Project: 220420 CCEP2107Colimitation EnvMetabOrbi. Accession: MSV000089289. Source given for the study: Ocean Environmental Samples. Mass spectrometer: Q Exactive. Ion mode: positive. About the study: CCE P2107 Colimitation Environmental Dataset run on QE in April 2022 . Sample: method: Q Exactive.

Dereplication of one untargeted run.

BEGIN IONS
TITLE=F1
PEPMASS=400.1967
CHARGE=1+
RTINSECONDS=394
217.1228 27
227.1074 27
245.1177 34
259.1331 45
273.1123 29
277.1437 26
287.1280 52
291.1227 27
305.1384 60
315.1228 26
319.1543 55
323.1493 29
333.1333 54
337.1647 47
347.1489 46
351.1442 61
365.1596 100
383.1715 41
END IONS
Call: C19H30NO8+; most likely C19H26O8 as [M+NH4]+. No structure assigned. Estimated probability 0.96.
Assigned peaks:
  217.1228 = C14H17O2+
  259.1331 = C16H19O3+
  273.1123 = C16H17O4+
  277.1437 = C16H21O4+
  287.1280 = C17H19O4+
  291.1227 = C16H19O5+
  305.1384 = C17H21O5+
  315.1228 = C18H19O5+
  319.1543 = C18H23O5+
  323.1493 = C17H23O6+
  333.1333 = C18H21O6+
  337.1647 = C18H25O6+
  347.1489 = C19H23O6+
  351.1442 = C18H23O7+
  365.1596 = C19H25O7+
  383.1715 = C19H27O8+

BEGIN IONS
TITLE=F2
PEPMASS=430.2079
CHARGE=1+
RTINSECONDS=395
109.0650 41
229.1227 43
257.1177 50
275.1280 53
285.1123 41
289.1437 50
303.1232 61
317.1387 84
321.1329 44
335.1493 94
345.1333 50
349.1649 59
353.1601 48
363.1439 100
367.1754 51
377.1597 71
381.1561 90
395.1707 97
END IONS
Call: C20H32NO9+; most likely C20H28O9 as [M+NH4]+. No structure assigned. Estimated probability 0.97.
Assigned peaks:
  109.0650 = C7H9O+
  229.1227 = C15H17O2+
  285.1123 = C17H17O4+
  289.1437 = C17H21O4+
  303.1232 = C17H19O5+
  317.1387 = C18H21O5+
  321.1329 = C17H21O6+
  335.1493 = C18H23O6+
  345.1333 = C19H21O6+
  349.1649 = C19H25O6+
  353.1601 = C18H25O7+
  363.1439 = C19H23O7+
  367.1754 = C19H27O7+
  377.1597 = C20H25O7+
  395.1707 = C20H27O8+

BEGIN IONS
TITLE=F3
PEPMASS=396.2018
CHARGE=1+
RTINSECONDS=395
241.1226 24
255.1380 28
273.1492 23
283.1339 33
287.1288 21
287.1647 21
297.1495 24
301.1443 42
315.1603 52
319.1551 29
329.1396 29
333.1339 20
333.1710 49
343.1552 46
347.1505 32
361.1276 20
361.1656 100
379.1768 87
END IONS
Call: C20H30NO7+; most likely C20H26O7 as [M+NH4]+. No structure assigned. Estimated probability 0.97.
Assigned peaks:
  255.1380 = C17H19O2+
  273.1492 = C17H21O3+
  283.1339 = C18H19O3+
  287.1288 = C17H19O4+
  287.1647 = C18H23O3+
  297.1495 = C19H21O3+
  301.1443 = C18H21O4+
  315.1603 = C19H23O4+
  319.1551 = C18H23O5+
  329.1396 = C19H21O5+
  333.1339 = C18H21O6+
  333.1710 = C19H25O5+
  343.1552 = C20H23O5+
  361.1656 = C20H25O6+

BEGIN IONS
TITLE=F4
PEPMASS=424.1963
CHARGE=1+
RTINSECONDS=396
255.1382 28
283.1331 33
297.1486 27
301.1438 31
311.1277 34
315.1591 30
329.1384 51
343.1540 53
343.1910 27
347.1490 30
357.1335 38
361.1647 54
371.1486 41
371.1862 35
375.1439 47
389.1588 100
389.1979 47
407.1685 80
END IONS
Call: C21H30NO8+; most likely C21H26O8 as [M+NH4]+. No structure assigned. Estimated probability 0.93.
Assigned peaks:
  255.1382 = C17H19O2+
  283.1331 = C18H19O3+
  297.1486 = C19H21O3+
  301.1438 = C18H21O4+
  311.1277 = C19H19O4+
  315.1591 = C19H23O4+
  329.1384 = C19H21O5+
  343.1540 = C20H23O5+
  347.1490 = C19H23O6+
  357.1335 = C20H21O6+
  361.1647 = C20H25O6+
  371.1486 = C21H23O6+
  375.1439 = C20H23O7+
  389.1588 = C21H25O7+

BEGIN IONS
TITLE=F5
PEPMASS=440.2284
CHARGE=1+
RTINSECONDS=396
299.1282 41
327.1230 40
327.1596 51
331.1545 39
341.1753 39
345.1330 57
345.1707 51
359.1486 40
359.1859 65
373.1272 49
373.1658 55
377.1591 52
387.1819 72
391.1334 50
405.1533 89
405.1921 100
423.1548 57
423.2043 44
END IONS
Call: C22H34NO8+; most likely C22H30O8 as [M+NH4]+. No structure assigned. Estimated probability 0.91.
Assigned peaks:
  327.1230 = C19H19O5+
  327.1596 = C20H23O4+
  331.1545 = C19H23O5+
  341.1753 = C21H25O4+
  345.1330 = C19H21O6+
  345.1707 = C20H25O5+
  359.1486 = C20H23O6+
  359.1859 = C21H27O5+
  373.1658 = C21H25O6+
  377.1591 = C20H25O7+
  405.1921 = C22H29O7+

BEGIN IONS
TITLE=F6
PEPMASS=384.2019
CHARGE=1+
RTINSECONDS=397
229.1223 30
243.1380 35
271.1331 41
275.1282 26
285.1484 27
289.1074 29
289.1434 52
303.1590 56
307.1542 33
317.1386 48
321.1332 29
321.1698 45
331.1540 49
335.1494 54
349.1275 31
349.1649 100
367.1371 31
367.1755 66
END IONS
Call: C19H30NO7+; most likely C19H26O7 as [M+NH4]+. No structure assigned. Estimated probability 0.98.
Assigned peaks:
  243.1380 = C16H19O2+
  271.1331 = C17H19O3+
  275.1282 = C16H19O4+
  285.1484 = C18H21O3+
  289.1074 = C16H17O5+
  289.1434 = C17H21O4+
  303.1590 = C18H23O4+
  307.1542 = C17H23O5+
  317.1386 = C18H21O5+
  321.1332 = C17H21O6+
  321.1698 = C18H25O5+
  331.1540 = C19H23O5+
  335.1494 = C18H23O6+
  349.1649 = C19H25O6+
  367.1755 = C19H27O7+

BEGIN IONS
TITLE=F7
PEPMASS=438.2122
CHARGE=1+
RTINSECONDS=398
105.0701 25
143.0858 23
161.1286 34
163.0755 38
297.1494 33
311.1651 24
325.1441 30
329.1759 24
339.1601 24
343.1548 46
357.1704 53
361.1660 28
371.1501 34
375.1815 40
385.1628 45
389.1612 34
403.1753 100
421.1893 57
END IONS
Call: Ion formula C22H32NO8+; adduct and structure open. Estimated probability 1.00.
Assigned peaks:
  105.0701 = C8H9+
  143.0858 = C11H11+
  163.0755 = C10H11O2+
  297.1494 = C19H21O3+
  311.1651 = C20H23O3+
  325.1441 = C20H21O4+
  329.1759 = C20H25O4+
  339.1601 = C21H23O4+
  343.1548 = C20H23O5+
  357.1704 = C21H25O5+
  361.1660 = C20H25O6+
  371.1501 = C21H23O6+
  375.1815 = C21H27O6+
  403.1753 = C22H27O7+

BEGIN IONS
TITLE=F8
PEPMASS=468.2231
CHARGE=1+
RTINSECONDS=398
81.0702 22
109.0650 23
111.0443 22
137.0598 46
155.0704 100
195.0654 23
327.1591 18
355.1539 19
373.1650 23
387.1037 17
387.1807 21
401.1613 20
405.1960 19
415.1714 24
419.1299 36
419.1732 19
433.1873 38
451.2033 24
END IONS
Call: C23H34NO9+; most likely C23H30O9 as [M+NH4]+. No structure assigned. Estimated probability 0.93.
Assigned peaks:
  81.0702 = C6H9+
  109.0650 = C7H9O+
  111.0443 = C6H7O2+
  137.0598 = C8H9O2+
  155.0704 = C8H11O3+
  195.0654 = C10H11O4+
  327.1591 = C20H23O4+
  355.1539 = C21H23O5+
  373.1650 = C21H25O6+
  387.1807 = C22H27O6+
  433.1873 = C23H29O8+
